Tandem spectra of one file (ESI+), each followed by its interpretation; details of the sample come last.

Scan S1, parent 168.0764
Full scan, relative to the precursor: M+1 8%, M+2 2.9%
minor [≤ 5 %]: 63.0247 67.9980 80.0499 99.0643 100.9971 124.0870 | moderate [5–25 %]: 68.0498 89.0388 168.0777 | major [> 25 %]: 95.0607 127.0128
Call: [M+H]+ of C7H9N3O2: Spinacine, O=C(O)C1Cc2[nH]cnc2CN1. Likely class: Carboxylic acids and derivatives. (p = 0.92). It comes off at 923 s. Energy setting: 53.
Ranked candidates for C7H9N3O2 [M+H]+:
  Spinacine, O=C(O)C1Cc2[nH]cnc2CN1: 92%
  other: 8%
Peak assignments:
  68.0498 = C4H6N+
  80.0499 = C5H6N+ loss of C2H4N2O2
  95.0607 = C5H7N2+ loss of C2H3NO2
  124.0870 = C6H10N3+ loss of CO2
  168.0777 = precursor

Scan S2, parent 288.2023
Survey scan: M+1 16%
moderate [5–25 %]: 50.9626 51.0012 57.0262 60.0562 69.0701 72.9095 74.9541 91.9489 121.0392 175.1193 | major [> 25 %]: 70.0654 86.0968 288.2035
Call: Likely formula C12H25N5O3 ([M+H]+, ion C12H26N5O3+). Likely class: Carboxylic acids and derivatives. (p = 0.95). It comes off at 930 s. Energy setting: 53.
Peak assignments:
  69.0701 = C5H9+
  70.0654 = C4H8N+
  86.0968 = C5H12N+
  121.0392 = C6H5N2O+
  175.1193 = C6H15N4O2+
  288.2035 = precursor

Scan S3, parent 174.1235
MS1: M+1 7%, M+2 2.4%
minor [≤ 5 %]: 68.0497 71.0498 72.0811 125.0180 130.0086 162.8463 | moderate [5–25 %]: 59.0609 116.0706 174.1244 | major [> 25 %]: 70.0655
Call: NIO, C7H15N3O2, [M+H]+, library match (level 2). SMILES CC(N)=NCCCC(N)C(=O)O. Class: Carboxylic acids and derivatives. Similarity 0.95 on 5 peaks. It comes off at 942 s. Energy setting: 53.
Peak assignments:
  59.0609 = C2H7N2+
  70.0655 = C4H8N+
  71.0498 = C4H7O+
  72.0811 = C4H10N+
  116.0706 = C5H10NO2+ from *CCCC(N)C(=O)O
  174.1244 = precursor

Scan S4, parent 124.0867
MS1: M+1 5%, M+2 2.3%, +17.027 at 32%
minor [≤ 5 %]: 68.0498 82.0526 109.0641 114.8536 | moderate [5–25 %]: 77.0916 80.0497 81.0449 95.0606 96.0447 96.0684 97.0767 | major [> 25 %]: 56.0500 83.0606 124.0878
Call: Ion formula C6H10N3+; adduct and structure open. May be an in-source fragment. (p = 1.00). It comes off at 949 s. Energy setting: 53.
Peak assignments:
  56.0500 = C3H6N+ loss of C3H4N2
  68.0498 = C4H6N+ loss of C2H4N2
  80.0497 = C5H6N+ loss of CH4N2
  81.0449 = C4H5N2+ loss of C2H5N
  83.0606 = C4H7N2+ loss of C2H3N
  95.0606 = C5H7N2+ loss of CH3N
  97.0767 = C5H9N2+ loss of HCN
  124.0878 = precursor

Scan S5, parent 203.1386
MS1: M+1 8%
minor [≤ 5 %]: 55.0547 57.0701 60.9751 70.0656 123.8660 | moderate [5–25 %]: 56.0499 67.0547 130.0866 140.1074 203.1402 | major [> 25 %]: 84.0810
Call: Likely formula C9H18N2O3 ([M+H]+, ion C9H19N2O3+). Likely class: Carboxylic acids and derivatives. (p = 0.93). It comes off at 949 s. Energy setting: 53.
Peak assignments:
  56.0499 = C3H6N+
  67.0547 = C5H7+
  84.0810 = C5H10N+
  130.0866 = C6H12NO2+ loss of C3H7NO
  140.1074 = C8H14NO+ loss of CH5NO2
  203.1402 = precursor

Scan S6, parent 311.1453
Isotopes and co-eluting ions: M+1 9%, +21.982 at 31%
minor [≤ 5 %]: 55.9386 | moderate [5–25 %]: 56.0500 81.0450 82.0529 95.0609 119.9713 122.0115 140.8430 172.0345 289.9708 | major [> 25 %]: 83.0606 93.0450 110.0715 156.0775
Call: Ion formula C12H19N6O4+; adduct and structure open. Likely class: Carboxylic acids and derivatives. (p = 0.96). It comes off at 969 s. Energy setting: 53.
Ranked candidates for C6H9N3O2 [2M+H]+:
  histidine, NC(Cc1c[nH]cn1)C(=O)O: 30%
  other: 70%
Peak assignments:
  56.0500 = C3H6N+
  81.0450 = C4H5N2+
  83.0606 = C4H7N2+
  93.0450 = C5H5N2+
  95.0609 = C5H7N2+
  110.0715 = C5H8N3+
  156.0775 = C6H10N3O2+

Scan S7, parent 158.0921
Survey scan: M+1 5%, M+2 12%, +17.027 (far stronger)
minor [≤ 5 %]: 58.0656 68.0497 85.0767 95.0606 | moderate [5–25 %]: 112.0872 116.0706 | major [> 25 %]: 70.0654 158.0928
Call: Likely formula C6H11N3O2 ([M+H]+, ion C6H12N3O2+). Likely class: Carboxylic acids and derivatives. (p = 0.96). It comes off at 986 s. Energy setting: 53.
Ranked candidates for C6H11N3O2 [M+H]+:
  2-amino-5-(cyanoamino)pentanoic acid, N#CNCCCC(N)C(=O)O: 30%
  NC1=NCCCC(C(=O)O)N1: 23%
  2-amino-2-(propyliminomethylimino)acetic acid, CCCN=CN=C(N)C(=O)O: 4%
  other: 43%
Peak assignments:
  58.0656 = C3H8N+
  70.0654 = C4H8N+ loss of C2H4N2O2
  112.0872 = C5H10N3+ loss of CH2O2
  116.0706 = C5H10NO2+ loss of CH2N2
  158.0928 = precursor

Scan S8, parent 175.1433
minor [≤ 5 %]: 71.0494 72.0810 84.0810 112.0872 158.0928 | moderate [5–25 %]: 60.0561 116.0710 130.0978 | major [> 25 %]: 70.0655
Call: Ion formula C8H19N2O2+; adduct and structure open. Likely class: Carboxylic acids and derivatives. (p = 1.00). It comes off at 988 s. Energy setting: 53.
Peak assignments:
  70.0655 = C4H8N+
  116.0710 = C5H10NO2+ loss of C3H9N

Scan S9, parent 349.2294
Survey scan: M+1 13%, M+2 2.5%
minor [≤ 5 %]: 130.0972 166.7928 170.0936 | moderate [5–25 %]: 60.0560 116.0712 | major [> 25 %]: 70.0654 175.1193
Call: Ion formula C12H29N8O4+; adduct and structure open. Likely class: Carboxylic acids and derivatives. (p = 0.99). It comes off at 988 s. Energy setting: 53.
Ranked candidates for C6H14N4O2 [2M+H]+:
  Arginine, NC(N)=NCCCC(N)C(=O)O: 30%
  other: 70%
Peak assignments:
  70.0654 = C4H8N+
  116.0712 = C5H10NO2+
  175.1193 = C6H15N4O2+

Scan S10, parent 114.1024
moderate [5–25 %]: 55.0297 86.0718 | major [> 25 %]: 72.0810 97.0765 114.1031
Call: Likely formula C5H11N3 ([M+H]+, ion C5H12N3+). (p = 0.94). It comes off at 992 s. Energy setting: 53.
Ranked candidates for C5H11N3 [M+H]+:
  pyrrolidine-1-carboximidamide, N=C(N)N1CCCC1: 45%
  4,5,6,7-tetrahydro-1H-1,3-diazepin-2-amine, NC1=NCCCCN1: 4%
  other: 51%
Peak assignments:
  55.0297 = C2H3N2+ loss of C3H9N
  72.0810 = C4H10N+ loss of CH2N2
  86.0718 = C3H8N3+ loss of C2H4
  97.0765 = C5H9N2+ loss of NH3
  114.1031 = precursor

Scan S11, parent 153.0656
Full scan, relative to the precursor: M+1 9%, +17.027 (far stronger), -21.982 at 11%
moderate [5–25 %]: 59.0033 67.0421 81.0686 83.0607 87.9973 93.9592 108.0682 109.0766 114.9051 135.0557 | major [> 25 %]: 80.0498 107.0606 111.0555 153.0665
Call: Ion formula C7H9N2O2+; adduct and structure open. (p = 1.00). It comes off at 995 s. Energy setting: 53.
Peak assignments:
  80.0498 = C5H6N+ loss of C2H3NO2
  83.0607 = C4H7N2+ loss of C3H2O2
  107.0606 = C6H7N2+ loss of CH2O2
  108.0682 = C6H8N2+•
  109.0766 = C6H9N2+ loss of CO2
  111.0555 = C5H7N2O+ loss of C2H2O
  135.0557 = C7H7N2O+ loss of H2O
  153.0665 = precursor

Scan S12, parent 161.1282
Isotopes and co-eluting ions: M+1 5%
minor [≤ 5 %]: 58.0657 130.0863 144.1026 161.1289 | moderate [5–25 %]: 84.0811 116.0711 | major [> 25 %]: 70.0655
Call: Ion formula C7H17N2O2+; adduct and structure open. Likely class: Carboxylic acids and derivatives. (p = 1.00). It comes off at 998 s. Energy setting: 53.
Peak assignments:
  70.0655 = C4H8N+ loss of C3H9NO2
  84.0811 = C5H10N+ loss of C2H7NO2
  116.0711 = C5H10NO2+ loss of C2H7N
  161.1289 = precursor

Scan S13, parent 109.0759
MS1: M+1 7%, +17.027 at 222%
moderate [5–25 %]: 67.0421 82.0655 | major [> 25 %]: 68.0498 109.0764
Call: Ion formula C6H9N2+; adduct and structure open. (p = 1.00). It comes off at 999 s. Energy setting: 53.
Peak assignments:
  68.0498 = C4H6N+ loss of C2H3N
  82.0655 = C5H8N+ loss of HCN
  109.0764 = precursor

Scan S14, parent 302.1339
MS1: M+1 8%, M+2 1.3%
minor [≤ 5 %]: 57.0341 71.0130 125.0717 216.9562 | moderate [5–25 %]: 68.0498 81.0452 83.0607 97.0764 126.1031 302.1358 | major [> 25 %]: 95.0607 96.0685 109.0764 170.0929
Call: Ion formula C12H20N3O6+; adduct and structure open. (p = 0.99). It comes off at 1002 s. Energy setting: 53.
Ranked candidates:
  C[n+]1cc(CC(N)C(=O)O)n(C2OC(CO)C(O)C2O)c1 as [M]+: 20%
  Cn1cncc1CC(NC1OC(CO)C(O)C1O)C(=O)O as [M+H]+ (in silico): 16%
  other: 64%
Peak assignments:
  68.0498 = C4H6N+
  81.0452 = C4H5N2+
  83.0607 = C4H7N2+
  95.0607 = C5H7N2+
  97.0764 = C5H9N2+
  109.0764 = C6H9N2+
  125.0717 = C6H9N2O+
  126.1031 = C6H12N3+
  170.0929 = C7H12N3O2+
  302.1358 = precursor

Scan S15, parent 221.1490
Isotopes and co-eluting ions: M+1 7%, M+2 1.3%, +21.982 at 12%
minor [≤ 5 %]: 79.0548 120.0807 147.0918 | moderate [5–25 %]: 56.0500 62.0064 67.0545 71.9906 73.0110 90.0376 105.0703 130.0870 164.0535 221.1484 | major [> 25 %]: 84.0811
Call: Likely formula C9H20N2O4 ([M+H]+, ion C9H21N2O4+). Likely class: Carboxylic acids and derivatives. (p = 0.97). It comes off at 1009 s. Energy setting: 53.
Ranked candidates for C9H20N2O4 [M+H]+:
  CC(NCCCCC(N)C(=O)O)C(O)O: 30%
  CC(NC(CCCCN)C(=O)O)C(O)O: 11%
  2-amino-6-(2,3-dihydroxypropylamino)hexanoic acid, NC(CCCCNCC(O)CO)C(=O)O: 4%
  6-amino-2-(2,3-dihydroxypropylamino)hexanoic acid, NCCCCC(NCC(O)CO)C(=O)O: 3%
  other: 52%
Peak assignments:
  56.0500 = C3H6N+
  67.0545 = C5H7+
  84.0811 = C5H10N+
  105.0703 = C8H9+
  120.0807 = C8H10N+
  130.0870 = C6H12NO2+ loss of C3H9NO2
  221.1484 = precursor

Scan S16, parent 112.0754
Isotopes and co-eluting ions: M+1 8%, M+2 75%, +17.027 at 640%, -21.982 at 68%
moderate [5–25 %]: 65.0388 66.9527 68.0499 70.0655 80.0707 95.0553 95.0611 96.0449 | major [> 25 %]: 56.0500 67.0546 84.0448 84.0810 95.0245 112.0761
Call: Ion formula C6H10NO+; adduct and structure open. (p = 1.00). It comes off at 1012 s. Energy setting: 53.
Ranked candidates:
  2,3,4,5-tetrahydropyridine-6-carbaldehyde, O=CC1=NCCCC1 as [M+H]+: 13%
  cycloleucine, NC1(C(=O)O)CCCC1 as [M+H-H2O]+: 5%
  2,3,4,5-tetrahydropyridine-5-carbaldehyde, O=CC1C=NCCC1 as [M+H]+: 5%
  other: 77%
Peak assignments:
  56.0500 = C3H6N+ loss of C3H4O
  65.0388 = C5H5+ loss of CH5NO
  67.0546 = C5H7+ loss of CH3NO
  68.0499 = C4H6N+ loss of C2H4O
  70.0655 = C4H8N+ loss of C2H2O
  84.0448 = C4H6NO+ loss of C2H4
  84.0810 = C5H10N+ loss of CO
  96.0449 = C5H6NO+ loss of CH4
  112.0761 = precursor

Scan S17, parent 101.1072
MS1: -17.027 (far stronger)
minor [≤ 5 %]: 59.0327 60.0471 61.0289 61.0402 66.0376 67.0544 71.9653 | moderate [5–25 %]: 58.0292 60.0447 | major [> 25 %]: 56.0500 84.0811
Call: Likely formula C5H12N2 ([M+H]+, ion C5H13N2+). (p = 0.96). It comes off at 1015 s. Energy setting: 53.
Ranked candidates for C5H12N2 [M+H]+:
  piperidin-4-amine, NC1CCNCC1: 8%
  NCC1CCCN1: 6%
  other: 86%
Peak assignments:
  56.0500 = C3H6N+ loss of C2H7N
  84.0811 = C5H10N+ loss of NH3

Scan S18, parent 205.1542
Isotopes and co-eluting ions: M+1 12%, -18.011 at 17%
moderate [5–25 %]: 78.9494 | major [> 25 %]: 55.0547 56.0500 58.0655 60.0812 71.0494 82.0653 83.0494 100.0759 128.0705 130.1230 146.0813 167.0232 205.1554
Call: Ion formula C9H21N2O3+; adduct and structure open. Likely class: Carboxylic acids and derivatives. (p = 1.00). It comes off at 1022 s. Energy setting: 53.
Peak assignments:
  55.0547 = C4H7+
  56.0500 = C3H6N+
  58.0655 = C3H8N+
  60.0812 = C3H10N+
  71.0494 = C4H7O+
  82.0653 = C5H8N+
  83.0494 = C5H7O+
  100.0759 = C5H10NO+
  128.0705 = C6H10NO2+ loss of C3H11NO
  130.1230 = C7H16NO+ loss of C2H5NO2
  146.0813 = C6H12NO3+ loss of C3H9N
  205.1554 = precursor

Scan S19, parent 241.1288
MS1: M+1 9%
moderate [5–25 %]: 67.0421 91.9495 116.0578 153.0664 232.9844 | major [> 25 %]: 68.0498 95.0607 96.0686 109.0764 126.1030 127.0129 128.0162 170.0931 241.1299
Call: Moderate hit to Anserine, Cn1cncc1CC(NC(=O)CCN)C(=O)O; C10H16N4O3 as [M+H]+. The formula is firmer than the structure. Compound class: Organic acids and derivatives > Peptidomimetics. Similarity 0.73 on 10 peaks. It comes off at 1025 s. Energy setting: 53.
Peak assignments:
  68.0498 = C4H6N+
  95.0607 = C5H7N2+
  109.0764 = C6H9N2+
  126.1030 = C6H12N3+
  153.0664 = C7H9N2O2+ loss of C3H8N2O
  170.0931 = C7H12N3O2+ loss of C3H5NO
  241.1299 = precursor

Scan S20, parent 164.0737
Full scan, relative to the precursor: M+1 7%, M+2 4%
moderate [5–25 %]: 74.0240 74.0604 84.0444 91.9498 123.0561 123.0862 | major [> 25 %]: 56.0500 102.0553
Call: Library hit: S-methylmethionine; C6H14NO2S; [M]+; C[S+](C)CCC(N)C(=O)O. Class: Organic acids and derivatives > Carboxylic acids and derivatives. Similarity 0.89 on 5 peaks. It comes off at 1034 s. Energy setting: 53.
Peak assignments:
  56.0500 = C3H6N+
  74.0240 = C2H4NO2+ loss of C4H10S
  74.0604 = C3H8NO+ loss of C3H6OS
  84.0444 = C4H6NO+ loss of C2H8OS
  102.0553 = C4H8NO2+ from *CCC(N)C(=O)O

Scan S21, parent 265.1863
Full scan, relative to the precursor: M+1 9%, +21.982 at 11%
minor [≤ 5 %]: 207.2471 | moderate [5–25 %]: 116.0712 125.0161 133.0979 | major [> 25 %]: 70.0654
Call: Ion formula C10H25N4O4+; adduct and structure open. Likely class: Carboxylic acids and derivatives. (p = 1.00). It comes off at 1035 s. Energy setting: 53.
Ranked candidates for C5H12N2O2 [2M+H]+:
  Ornithine, NCCCC(N)C(=O)O: 30%
  other: 70%
Peak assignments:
  70.0654 = C4H8N+
  116.0712 = C5H10NO2+
  133.0979 = C5H13N2O2+

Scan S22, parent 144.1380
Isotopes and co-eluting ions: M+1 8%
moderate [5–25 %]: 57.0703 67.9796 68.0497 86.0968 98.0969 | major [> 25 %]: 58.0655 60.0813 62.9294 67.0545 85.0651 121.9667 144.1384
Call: Ion formula C8H18NO+; adduct and structure open. (p = 1.00). It comes off at 1035 s. Energy setting: 53.
Ranked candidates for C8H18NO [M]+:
  N,N,N-trimethyl-N-(4-oxopentyl)ammonium, CC(=O)CCC[N+](C)(C)C: 8%
  C=C(C)C(O)C[N+](C)(C)C (in silico): 6%
  (2-cyclopropyl-2-hydroxyethyl)-trimethylazanium, C[N+](C)(C)CC(O)C1CC1: 5%
  CC=CC(O)C[N+](C)(C)C (in silico): 5%
  trimethyl(5-oxopentyl)azanium, C[N+](C)(C)CCCCC=O: 3%
  other: 73%
Peak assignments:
  57.0703 = C4H9+ loss of C4H9NO
  58.0655 = C3H8N+ loss of C5H10O
  60.0813 = C3H10N+ loss of C5H8O
  67.0545 = C5H7+ loss of C3H11NO
  68.0497 = C4H6N+ loss of C4H12O
  85.0651 = C5H9O+ loss of C3H9N
  86.0968 = C5H12N+ loss of C3H6O
  98.0969 = C6H12N+ loss of C2H6O
  144.1384 = precursor

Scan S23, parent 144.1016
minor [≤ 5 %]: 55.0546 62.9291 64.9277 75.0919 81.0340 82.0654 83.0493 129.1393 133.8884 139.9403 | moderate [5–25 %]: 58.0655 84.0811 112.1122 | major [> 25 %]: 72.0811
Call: Ion formula C7H14NO2+; adduct and structure open. (p = 1.00). It comes off at 1041 s. Energy setting: 53.
Peak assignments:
  58.0655 = C3H8N+ loss of C4H6O2
  72.0811 = C4H10N+ loss of C3H4O2
  84.0811 = C5H10N+ loss of C2H4O2

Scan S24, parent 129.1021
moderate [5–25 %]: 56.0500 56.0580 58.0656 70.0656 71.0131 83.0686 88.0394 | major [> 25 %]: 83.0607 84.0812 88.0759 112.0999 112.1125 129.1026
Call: Ion formula C6H13N2O+; adduct and structure open. (p = 1.00). It comes off at 1048 s. Energy setting: 53.
Peak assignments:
  56.0500 = C3H6N+ loss of C3H7NO
  58.0656 = C3H8N+ loss of C3H5NO
  70.0656 = C4H8N+ loss of C2H5NO
  83.0607 = C4H7N2+ loss of C2H6O
  84.0812 = C5H10N+ loss of CH3NO
  88.0759 = C4H10NO+ loss of C2H3N
  129.1026 = precursor

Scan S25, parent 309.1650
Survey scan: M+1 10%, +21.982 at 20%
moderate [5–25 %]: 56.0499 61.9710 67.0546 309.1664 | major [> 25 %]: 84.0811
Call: Ion formula C12H25N2O7+; adduct and structure open. Likely class: Carboxylic acids and derivatives. (p = 0.94). It comes off at 1054 s. Energy setting: 53.
Peak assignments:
  56.0499 = C3H6N+
  67.0546 = C5H7+
  84.0811 = C5H10N+
  309.1664 = precursor

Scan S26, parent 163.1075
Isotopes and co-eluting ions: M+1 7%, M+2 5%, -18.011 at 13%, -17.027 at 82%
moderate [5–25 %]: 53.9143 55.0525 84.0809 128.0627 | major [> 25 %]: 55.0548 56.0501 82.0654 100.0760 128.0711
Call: [M+H]+ of C6H14N2O3. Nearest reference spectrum 5-hydroxylysine, NCC(O)CCC(N)C(=O)O; the fit is partial, so an isomer is as likely. Belongs to Carboxylic acids and derivatives. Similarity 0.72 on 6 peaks. It comes off at 1061 s. Energy setting: 53.
Peak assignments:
  55.0548 = C4H7+
  56.0501 = C3H6N+
  82.0654 = C5H8N+ loss of CH7NO3
  84.0809 = C5H10N+ loss of CH5NO3
  100.0760 = C5H10NO+ loss of CH5NO2
  128.0711 = C6H10NO2+ loss of H2O + NH3

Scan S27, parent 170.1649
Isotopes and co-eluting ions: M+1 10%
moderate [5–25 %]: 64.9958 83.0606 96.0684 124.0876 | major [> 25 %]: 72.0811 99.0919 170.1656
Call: Ion formula C9H20N3+; adduct and structure open. (p = 1.00). It comes off at 1064 s. Energy setting: 53.
Peak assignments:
  72.0811 = C4H10N+ loss of C5H10N2
  83.0606 = C4H7N2+ loss of C5H13N
  99.0919 = C5H11N2+ loss of C4H9N
  170.1656 = precursor

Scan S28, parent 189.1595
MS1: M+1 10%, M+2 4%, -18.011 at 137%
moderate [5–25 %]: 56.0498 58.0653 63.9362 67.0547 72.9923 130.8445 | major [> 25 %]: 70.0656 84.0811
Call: Ion formula C9H21N2O2+; adduct and structure open. Likely class: Carboxylic acids and derivatives. (p = 1.00). It comes off at 1071 s. Energy setting: 53.
Peak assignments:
  56.0498 = C3H6N+
  58.0653 = C3H8N+
  67.0547 = C5H7+
  70.0656 = C4H8N+
  84.0811 = C5H10N+

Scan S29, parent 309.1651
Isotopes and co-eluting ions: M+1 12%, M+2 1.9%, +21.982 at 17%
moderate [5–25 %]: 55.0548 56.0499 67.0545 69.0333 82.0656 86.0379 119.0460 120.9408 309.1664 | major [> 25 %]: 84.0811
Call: Ion formula C12H25N2O7+; adduct and structure open. (p = 0.94). It comes off at 1078 s. Energy setting: 53.
Peak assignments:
  55.0548 = C4H7+
  56.0499 = C3H6N+
  67.0545 = C5H7+
  69.0333 = C4H5O+
  82.0656 = C5H8N+
  84.0811 = C5H10N+
  119.0460 = C3H7N2O3+
  309.1664 = precursor

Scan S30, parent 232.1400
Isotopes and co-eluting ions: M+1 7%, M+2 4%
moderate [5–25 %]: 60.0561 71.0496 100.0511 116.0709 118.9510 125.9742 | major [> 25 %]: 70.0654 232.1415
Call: Likely formula C8H17N5O3 ([M+H]+, ion C8H18N5O3+). Likely class: Carboxylic acids and derivatives. (p = 0.95). It comes off at 1084 s. Energy setting: 53.
Peak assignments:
  70.0654 = C4H8N+
  71.0496 = C4H7O+
  100.0511 = C3H6N3O+
  116.0709 = C5H10NO2+
  232.1415 = precursor

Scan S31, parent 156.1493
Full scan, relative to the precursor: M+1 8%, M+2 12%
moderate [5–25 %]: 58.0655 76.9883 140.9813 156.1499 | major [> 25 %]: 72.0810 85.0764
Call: Likely formula C8H17N3 ([M+H]+, ion C8H18N3+). (p = 0.94). It comes off at 1117 s. Energy setting: 53.
Peak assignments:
  58.0655 = C3H8N+ loss of C5H10N2
  72.0810 = C4H10N+ loss of C4H8N2
  85.0764 = C4H9N2+ loss of C4H9N
  156.1499 = precursor

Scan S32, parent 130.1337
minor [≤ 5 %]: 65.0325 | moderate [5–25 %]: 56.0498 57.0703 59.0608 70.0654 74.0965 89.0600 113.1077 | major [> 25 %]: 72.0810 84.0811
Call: Likely formula C6H15N3 ([M+H]+, ion C6H16N3+). Likely class: Organonitrogen compounds. (p = 0.98). It comes off at 1121 s. Energy setting: 53.
Ranked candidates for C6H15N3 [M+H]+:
  N=CCNCCCCN (in silico): 20%
  other: 80%
Peak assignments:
  56.0498 = C3H6N+ loss of C3H10N2
  57.0703 = C4H9+ loss of C2H7N3
  59.0608 = C2H7N2+ loss of C4H9N
  70.0654 = C4H8N+ loss of C2H8N2
  72.0810 = C4H10N+ loss of C2H6N2
  74.0965 = C4H12N+ loss of C2H4N2
  84.0811 = C5H10N+ loss of CH6N2
  113.1077 = C6H13N2+ loss of NH3

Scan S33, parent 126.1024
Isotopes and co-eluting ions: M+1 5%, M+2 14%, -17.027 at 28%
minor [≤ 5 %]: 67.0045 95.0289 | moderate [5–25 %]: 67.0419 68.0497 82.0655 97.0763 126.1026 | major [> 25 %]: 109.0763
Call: Likely formula C6H11N3 ([M+H]+, ion C6H12N3+). Likely class: Organonitrogen compounds. (p = 1.00). It comes off at 1124 s. Energy setting: 53.
Peak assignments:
  68.0497 = C4H6N+ loss of C2H6N2
  82.0655 = C5H8N+ loss of CH4N2
  97.0763 = C5H9N2+ loss of CH3N
  109.0763 = C6H9N2+ loss of NH3
  126.1026 = precursor

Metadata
Organism or sample type: Rattus norvegicus
Acquired on: Thermo Q Exactive Orbitrap
Health: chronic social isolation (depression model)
Treatment: fluoxetine
Dose: 15 mg/kg/day
Time: 3 weeks treatment
Material: serum
This injection: group: Chronic social isolation
Study: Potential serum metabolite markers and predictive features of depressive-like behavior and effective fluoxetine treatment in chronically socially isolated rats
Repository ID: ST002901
